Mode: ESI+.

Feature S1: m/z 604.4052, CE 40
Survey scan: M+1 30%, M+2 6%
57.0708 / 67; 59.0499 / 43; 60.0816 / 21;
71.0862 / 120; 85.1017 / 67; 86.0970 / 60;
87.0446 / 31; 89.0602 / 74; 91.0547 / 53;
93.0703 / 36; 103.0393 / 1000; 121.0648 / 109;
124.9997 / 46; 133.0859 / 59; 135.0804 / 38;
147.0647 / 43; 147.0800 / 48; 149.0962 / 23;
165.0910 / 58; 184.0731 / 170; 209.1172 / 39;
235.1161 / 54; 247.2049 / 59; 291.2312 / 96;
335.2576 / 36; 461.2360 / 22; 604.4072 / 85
The ion is C31H58NO10+. Likely class: Phenol ethers. Eluted at 71 s.
Peak assignments: 57.0708 = C4H9+ | 59.0499 = C3H7O+ | 71.0862 = C5H11+ | 85.1017 = C6H13+ | 89.0602 = C4H9O2+ | 91.0547 = C7H7+ | 103.0393 = C4H7O3+ | 121.0648 = C8H9O+ | 133.0859 = C6H13O3+ | 147.0647 = C6H11O4+ | 147.0800 = C10H11O+ | 165.0910 = C10H13O2+ | 184.0731 = C9H12O4+• | 247.2049 = C17H27O+ | 291.2312 = C19H31O2+ | 604.4072 = C31H58NO10+ (precursor)

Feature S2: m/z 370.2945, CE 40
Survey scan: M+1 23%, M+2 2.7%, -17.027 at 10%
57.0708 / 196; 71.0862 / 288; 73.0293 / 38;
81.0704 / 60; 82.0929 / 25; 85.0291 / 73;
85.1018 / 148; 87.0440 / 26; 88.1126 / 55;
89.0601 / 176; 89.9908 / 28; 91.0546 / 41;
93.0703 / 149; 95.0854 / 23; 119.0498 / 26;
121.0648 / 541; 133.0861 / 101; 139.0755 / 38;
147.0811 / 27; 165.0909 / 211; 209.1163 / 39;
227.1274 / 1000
The ion is C21H40NO4+. Likely class: Phenol ethers. Eluted at 72 s.
Peak assignments: 57.0708 = C4H9+ | 71.0862 = C5H11+ | 81.0704 = C6H9+ | 85.0291 = C4H5O2+ | 85.1018 = C6H13+ | 91.0546 = C7H7+ | 93.0703 = C7H9+ | 121.0648 = C8H9O+ | 165.0909 = C10H13O2+ | 227.1274 = C12H19O4+

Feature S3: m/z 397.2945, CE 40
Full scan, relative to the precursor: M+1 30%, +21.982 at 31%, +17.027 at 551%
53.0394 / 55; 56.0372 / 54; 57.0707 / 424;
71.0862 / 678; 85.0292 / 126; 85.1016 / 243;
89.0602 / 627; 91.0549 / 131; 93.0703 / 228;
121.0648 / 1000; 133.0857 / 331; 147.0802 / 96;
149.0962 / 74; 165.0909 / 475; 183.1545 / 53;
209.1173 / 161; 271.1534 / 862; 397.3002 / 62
The ion is C23H41O5+. Eluted at 72 s.
Peak assignments: 53.0394 = C4H5+ | 57.0707 = C4H9+ | 71.0862 = C5H11+ | 85.0292 = C4H5O2+ | 85.1016 = C6H13+ | 91.0549 = C7H7+ | 93.0703 = C7H9+ | 121.0648 = C8H9O+ | 147.0802 = C10H11O+ | 149.0962 = C10H13O+ | 165.0909 = C10H13O2+ | 209.1173 = C12H17O3+ | 271.1534 = C14H23O5+ | 397.3002 = C23H41O5+ (precursor)

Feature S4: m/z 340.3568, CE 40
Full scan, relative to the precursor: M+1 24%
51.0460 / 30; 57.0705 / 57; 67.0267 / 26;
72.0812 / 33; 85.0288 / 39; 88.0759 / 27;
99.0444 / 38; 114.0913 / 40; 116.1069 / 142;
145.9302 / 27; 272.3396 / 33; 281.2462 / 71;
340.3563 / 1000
The ion is C22H46NO+. Eluted at 74 s.
Peak assignments: 57.0705 = C4H9+ | 72.0812 = C4H10N+ | 88.0759 = C4H10NO+ | 114.0913 = C6H12NO+ | 116.1069 = C6H14NO+ | 340.3563 = C22H46NO+ (precursor)
Structure candidates, most likely first: 4-ethyl-4-hexadecylmorpholin-4-ium, CCCCCCCCCCCCCCCC[N+]1(CC)CCOCC1 as [M]+: 21% | Docosanamide, CCCCCCCCCCCCCCCCCCCCCC(N)=O as [M+H]+: 11% | none of these: 68%

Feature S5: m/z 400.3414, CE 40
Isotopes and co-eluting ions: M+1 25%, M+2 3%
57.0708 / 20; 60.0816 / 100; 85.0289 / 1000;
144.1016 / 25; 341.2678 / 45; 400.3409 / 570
The ion is C23H46NO4+. Likely class: Fatty Acyls. Eluted at 75 s.
Peak assignments: 60.0816 = C3H10N+ | 85.0289 = C4H5O2+ | 341.2678 = C20H37O4+ loss of C3H9N | 400.3409 = C23H46NO4+ (precursor)

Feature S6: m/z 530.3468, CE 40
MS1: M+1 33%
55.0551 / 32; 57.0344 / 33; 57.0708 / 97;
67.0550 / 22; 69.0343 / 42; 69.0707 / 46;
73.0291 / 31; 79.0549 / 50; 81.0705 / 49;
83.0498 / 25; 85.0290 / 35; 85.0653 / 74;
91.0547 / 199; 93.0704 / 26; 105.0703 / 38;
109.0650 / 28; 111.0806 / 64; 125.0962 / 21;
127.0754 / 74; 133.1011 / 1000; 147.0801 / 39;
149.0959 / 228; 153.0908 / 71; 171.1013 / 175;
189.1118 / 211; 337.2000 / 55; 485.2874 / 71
Ion C31H48NO6+, likely [M+NH4]+ of C31H44O6; structure open. Likely class: Benzene and substituted derivatives. Eluted at 75 s.
Peak assignments: 57.0708 = C4H9+ | 69.0343 = C4H5O+ | 69.0707 = C5H9+ | 79.0549 = C6H7+ | 81.0705 = C6H9+ | 85.0653 = C5H9O+ | 91.0547 = C7H7+ | 111.0806 = C7H11O+ | 127.0754 = C7H11O2+ | 133.1011 = C10H13+ | 149.0959 = C10H13O+ | 153.0908 = C9H13O2+ | 171.1013 = C9H15O3+ | 189.1118 = C9H17O4+ | 337.2000 = C19H29O5+

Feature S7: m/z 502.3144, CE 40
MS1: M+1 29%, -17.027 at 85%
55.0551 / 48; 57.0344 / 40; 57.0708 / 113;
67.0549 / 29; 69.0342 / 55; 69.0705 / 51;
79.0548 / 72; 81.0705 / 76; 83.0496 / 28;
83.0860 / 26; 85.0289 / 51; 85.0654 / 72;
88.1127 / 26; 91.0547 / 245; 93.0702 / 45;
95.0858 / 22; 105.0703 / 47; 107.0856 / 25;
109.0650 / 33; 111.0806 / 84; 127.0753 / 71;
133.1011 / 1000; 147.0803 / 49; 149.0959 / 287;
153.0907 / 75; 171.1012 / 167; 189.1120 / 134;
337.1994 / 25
Level 3: C29H40O6 | [M+NH4]+ | CCCc1ccc(C2OC(C(O)CO)C3OC(c4ccc(CCC)cc4)OC(CCC)C3O2)cc1 or isomer. Eluted at 75 s.
Peak assignments: 79.0548 = C6H7+ | 85.0654 = C5H9O+ | 91.0547 = C7H7+ | 105.0703 = C8H9+ | 109.0650 = C7H9O+ | 133.1011 = C10H13+ | 147.0803 = C10H11O+ | 149.0959 = C10H13O+ | 153.0907 = C9H13O2+ | 171.1012 = C9H15O3+ | 189.1120 = C9H17O4+

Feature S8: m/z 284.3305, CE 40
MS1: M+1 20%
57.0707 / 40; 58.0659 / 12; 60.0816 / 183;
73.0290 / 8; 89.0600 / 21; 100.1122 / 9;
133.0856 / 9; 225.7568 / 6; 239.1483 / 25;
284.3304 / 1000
Ion C19H42N+, likely [M]+ of C19H42N; structure open. Likely class: Organonitrogen compounds. Eluted at 75 s.
Peak assignments: 57.0707 = C4H9+ | 58.0659 = C3H8N+ | 60.0816 = C3H10N+ | 100.1122 = C6H14N+ | 284.3304 = C19H42N+ (precursor)
Structure candidates for C19H42N [M]+, most likely first: cetrimonium, CCCCCCCCCCCCCCCC[N+](C)(C)C: 11% | none of these: 89%

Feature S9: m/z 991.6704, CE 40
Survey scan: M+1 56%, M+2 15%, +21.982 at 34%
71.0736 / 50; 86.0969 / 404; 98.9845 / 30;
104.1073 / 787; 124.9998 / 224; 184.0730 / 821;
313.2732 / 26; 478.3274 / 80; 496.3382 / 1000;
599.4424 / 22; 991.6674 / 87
The ion is C48H101N2O14P2+. Likely class: Glycerophospholipids. Eluted at 77 s.
Peak assignments: 86.0969 = C5H12N+ | 104.1073 = C5H14NO+ | 124.9998 = C2H6O4P+ | 184.0730 = C5H15NO4P+ | 991.6674 = C48H101N2O14P2+ (precursor)

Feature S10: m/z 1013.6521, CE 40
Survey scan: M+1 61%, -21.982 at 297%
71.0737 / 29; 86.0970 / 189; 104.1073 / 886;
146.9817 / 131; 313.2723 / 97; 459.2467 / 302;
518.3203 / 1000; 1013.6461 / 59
The ion is C48H100N2NaO14P2+. Likely class: Glycerophospholipids. Eluted at 77 s.
Peak assignments: 86.0970 = C5H12N+ | 104.1073 = C5H14NO+ | 146.9817 = C2H5NaO4P+ | 1013.6461 = C48H100N2NaO14P2+ (precursor)

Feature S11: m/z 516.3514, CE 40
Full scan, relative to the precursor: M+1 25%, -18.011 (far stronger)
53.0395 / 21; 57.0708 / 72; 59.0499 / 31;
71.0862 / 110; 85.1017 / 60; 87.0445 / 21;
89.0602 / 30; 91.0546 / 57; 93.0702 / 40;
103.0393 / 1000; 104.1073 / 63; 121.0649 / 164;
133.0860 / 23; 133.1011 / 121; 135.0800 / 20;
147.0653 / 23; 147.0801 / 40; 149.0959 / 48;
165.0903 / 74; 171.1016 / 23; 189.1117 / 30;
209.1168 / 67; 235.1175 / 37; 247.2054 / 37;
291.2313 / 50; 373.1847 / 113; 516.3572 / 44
Ion C27H50NO8+, likely [M+NH4]+ of C27H46O8; structure open. Eluted at 77 s.
Peak assignments: 57.0708 = C4H9+ | 71.0862 = C5H11+ | 85.1017 = C6H13+ | 91.0546 = C7H7+ | 93.0702 = C7H9+ | 103.0393 = C4H7O3+ | 121.0649 = C8H9O+ | 133.1011 = C10H13+ | 149.0959 = C10H13O+ | 209.1168 = C12H17O3+ | 291.2313 = C19H31O2+ | 373.1847 = C18H29O8+ | 516.3572 = C27H50NO8+ (precursor)
Structure candidates for C27H46O8 [M+NH4]+, most likely first: CCCCCCCCCc1ccc(OCCOCCOCCOCCOCCOCC(=O)O)cc1: 32% | CCCCCCC(C)(C)c1ccc(OCCOCCOCCOCCOCCOCC(=O)O)cc1 (in silico): 6% | CCC(C)CCC(CC)c1ccc(OCCOCCOCCOCCOCCOCC(=O)O)cc1: 4% | none of these: 58%

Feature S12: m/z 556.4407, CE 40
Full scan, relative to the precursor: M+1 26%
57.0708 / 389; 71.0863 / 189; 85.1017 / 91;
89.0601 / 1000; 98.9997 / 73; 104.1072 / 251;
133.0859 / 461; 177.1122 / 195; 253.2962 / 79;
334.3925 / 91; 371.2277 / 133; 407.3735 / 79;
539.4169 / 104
The ion is C28H62NO9+. Eluted at 77 s.
Peak assignments: 57.0708 = C4H9+ | 71.0863 = C5H11+ | 85.1017 = C6H13+ | 89.0601 = C4H9O2+ | 133.0859 = C6H13O3+ | 177.1122 = C8H17O4+ | 371.2277 = C16H35O9+ | 539.4169 = C28H59O9+ loss of NH3

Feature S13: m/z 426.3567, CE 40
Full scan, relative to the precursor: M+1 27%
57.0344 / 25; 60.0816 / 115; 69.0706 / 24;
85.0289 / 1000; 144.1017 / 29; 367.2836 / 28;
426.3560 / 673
The ion is C25H48NO4+. Likely class: Fatty Acyls. Eluted at 79 s.
Peak assignments: 60.0816 = C3H10N+ | 85.0289 = C4H5O2+ | 426.3560 = C25H48NO4+ (precursor)

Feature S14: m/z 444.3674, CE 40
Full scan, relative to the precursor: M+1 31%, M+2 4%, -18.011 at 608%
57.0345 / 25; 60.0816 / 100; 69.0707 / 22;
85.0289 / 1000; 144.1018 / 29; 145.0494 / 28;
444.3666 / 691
[M+H]+ of CAR 18:0;O, C25H49NO5 (rule-based lipid annotation). Eluted at 79 s.
Peak assignments: 60.0816 = C3H10N+ | 85.0289 = C4H5O2+ | 444.3666 = C25H50NO5+ (precursor)

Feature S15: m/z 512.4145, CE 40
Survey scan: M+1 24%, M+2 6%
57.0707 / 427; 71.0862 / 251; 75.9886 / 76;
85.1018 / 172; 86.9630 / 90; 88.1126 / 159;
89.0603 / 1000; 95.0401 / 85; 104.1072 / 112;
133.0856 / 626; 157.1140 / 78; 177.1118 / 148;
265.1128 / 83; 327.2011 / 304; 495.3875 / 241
The ion is C26H58NO8+. Likely class: Organooxygen compounds. Eluted at 79 s.
Peak assignments: 57.0707 = C4H9+ | 71.0862 = C5H11+ | 85.1018 = C6H13+ | 89.0603 = C4H9O2+ | 133.0856 = C6H13O3+ | 177.1118 = C8H17O4+ | 327.2011 = C14H31O8+

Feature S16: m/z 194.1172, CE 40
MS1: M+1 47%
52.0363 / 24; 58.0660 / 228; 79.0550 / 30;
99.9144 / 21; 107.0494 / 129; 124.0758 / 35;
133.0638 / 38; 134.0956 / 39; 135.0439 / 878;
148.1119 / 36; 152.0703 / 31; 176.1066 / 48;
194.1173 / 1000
Unassigned. Eluted at 79 s.

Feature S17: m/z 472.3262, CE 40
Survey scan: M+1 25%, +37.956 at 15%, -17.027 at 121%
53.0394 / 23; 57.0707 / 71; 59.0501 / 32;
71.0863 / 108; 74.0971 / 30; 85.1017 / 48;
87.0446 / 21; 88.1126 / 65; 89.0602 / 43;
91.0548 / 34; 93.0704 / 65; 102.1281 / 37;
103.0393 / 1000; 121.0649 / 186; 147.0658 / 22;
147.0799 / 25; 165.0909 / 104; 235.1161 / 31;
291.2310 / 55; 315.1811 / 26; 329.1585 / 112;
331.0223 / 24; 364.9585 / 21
Ion C25H46NO7+, likely [M+NH4]+ of C25H42O7; structure open. Eluted at 80 s.
Peak assignments: 57.0707 = C4H9+ | 71.0863 = C5H11+ | 85.1017 = C6H13+ | 93.0704 = C7H9+ | 103.0393 = C4H7O3+ | 121.0649 = C8H9O+ | 165.0909 = C10H13O2+ | 291.2310 = C19H31O2+ | 329.1585 = C16H25O7+
Structure candidates for C25H42O7 [M+NH4]+, most likely first: CCCCCCCCCc1ccc(OCCOCCOCCOCCOCC(=O)O)cc1: 18% | CCCCCCC(C)(C)c1ccc(OCCOCCOCCOCCOCC(=O)O)cc1 (in silico): 3% | none of these: 79%

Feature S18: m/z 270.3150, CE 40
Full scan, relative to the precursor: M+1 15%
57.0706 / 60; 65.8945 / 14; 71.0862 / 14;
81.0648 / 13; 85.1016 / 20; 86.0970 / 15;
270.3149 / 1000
The ion is C18H40N+. Eluted at 82 s.
Peak assignments: 57.0706 = C4H9+ | 71.0862 = C5H11+ | 85.1016 = C6H13+ | 86.0970 = C5H12N+ | 270.3149 = C18H40N+ (precursor)

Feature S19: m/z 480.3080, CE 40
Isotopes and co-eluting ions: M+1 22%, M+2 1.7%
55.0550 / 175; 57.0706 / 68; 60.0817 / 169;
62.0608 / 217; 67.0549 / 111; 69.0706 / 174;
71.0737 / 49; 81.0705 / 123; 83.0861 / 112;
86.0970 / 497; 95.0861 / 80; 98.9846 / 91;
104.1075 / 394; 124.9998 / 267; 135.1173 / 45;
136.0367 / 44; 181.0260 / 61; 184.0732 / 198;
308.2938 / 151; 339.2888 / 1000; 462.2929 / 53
The ion is C23H47NO7P+. Likely class: Glycerophospholipids. Eluted at 83 s.
Peak assignments: 55.0550 = C4H7+ | 57.0706 = C4H9+ | 60.0817 = C3H10N+ | 62.0608 = C2H8NO+ | 67.0549 = C5H7+ | 69.0706 = C5H9+ | 81.0705 = C6H9+ | 83.0861 = C6H11+ | 86.0970 = C5H12N+ | 95.0861 = C7H11+ | 98.9846 = H4O4P+ | 104.1075 = C5H14NO+ | 124.9998 = C2H6O4P+ | 135.1173 = C10H15+ | 181.0260 = C5H10O5P+ | 184.0732 = C5H15NO4P+ | 308.2938 = C20H38NO+ | 339.2888 = C21H39O3+

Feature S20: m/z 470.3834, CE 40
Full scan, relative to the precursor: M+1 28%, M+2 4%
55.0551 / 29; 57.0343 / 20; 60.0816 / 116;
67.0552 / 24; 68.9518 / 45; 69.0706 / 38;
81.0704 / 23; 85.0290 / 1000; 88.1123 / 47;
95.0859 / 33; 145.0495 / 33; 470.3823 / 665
CAR 20:1;O, C27H51NO5, [M+H]+; acylcarnitine by its class-specific fragments. Eluted at 83 s.
Peak assignments: 60.0816 = C3H10N+ | 85.0290 = C4H5O2+ | 88.1123 = C5H14N+ | 470.3823 = C27H52NO5+ (precursor)

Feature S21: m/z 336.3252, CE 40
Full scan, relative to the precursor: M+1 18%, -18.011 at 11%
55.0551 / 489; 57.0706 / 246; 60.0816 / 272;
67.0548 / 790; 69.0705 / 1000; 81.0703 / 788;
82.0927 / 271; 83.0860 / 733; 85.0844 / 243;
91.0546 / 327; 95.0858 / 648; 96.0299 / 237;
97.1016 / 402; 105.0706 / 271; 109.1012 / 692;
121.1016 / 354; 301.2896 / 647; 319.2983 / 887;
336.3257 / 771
The ion is C22H42NO+. Eluted at 83 s.
Peak assignments: 55.0551 = C4H7+ | 57.0706 = C4H9+ | 60.0816 = C3H10N+ | 67.0548 = C5H7+ | 69.0705 = C5H9+ | 81.0703 = C6H9+ | 83.0860 = C6H11+ | 91.0546 = C7H7+ | 95.0858 = C7H11+ | 97.1016 = C7H13+ | 105.0706 = C8H9+ | 109.1012 = C8H13+ | 121.1016 = C9H13+ | 301.2896 = C22H37+ loss of H2O + NH3 | 336.3257 = C22H42NO+ (precursor)

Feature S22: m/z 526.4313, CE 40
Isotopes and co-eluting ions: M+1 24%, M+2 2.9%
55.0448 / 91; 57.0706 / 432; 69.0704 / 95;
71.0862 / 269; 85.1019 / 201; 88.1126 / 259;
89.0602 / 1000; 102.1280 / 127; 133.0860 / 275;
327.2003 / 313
The ion is C27H60NO8+. Likely class: Organooxygen compounds. Eluted at 85 s.
Peak assignments: 57.0706 = C4H9+ | 69.0704 = C5H9+ | 71.0862 = C5H11+ | 85.1019 = C6H13+ | 327.2003 = C14H31O8+

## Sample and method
Sample origin: Mus musculus
MS platform: Thermo Q Exactive Plus Orbitrap
Study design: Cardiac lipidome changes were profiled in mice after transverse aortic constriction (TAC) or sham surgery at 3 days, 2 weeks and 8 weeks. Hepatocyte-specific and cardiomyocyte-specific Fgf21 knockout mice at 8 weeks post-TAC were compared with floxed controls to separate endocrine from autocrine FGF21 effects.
Sample metadata: time: 2 weeks post-surgery; material: heart; genotype: Fgf21 floxed control (wild type); treatment: sham surgery (control); method: positive ion mode, reversed phase C18
Title: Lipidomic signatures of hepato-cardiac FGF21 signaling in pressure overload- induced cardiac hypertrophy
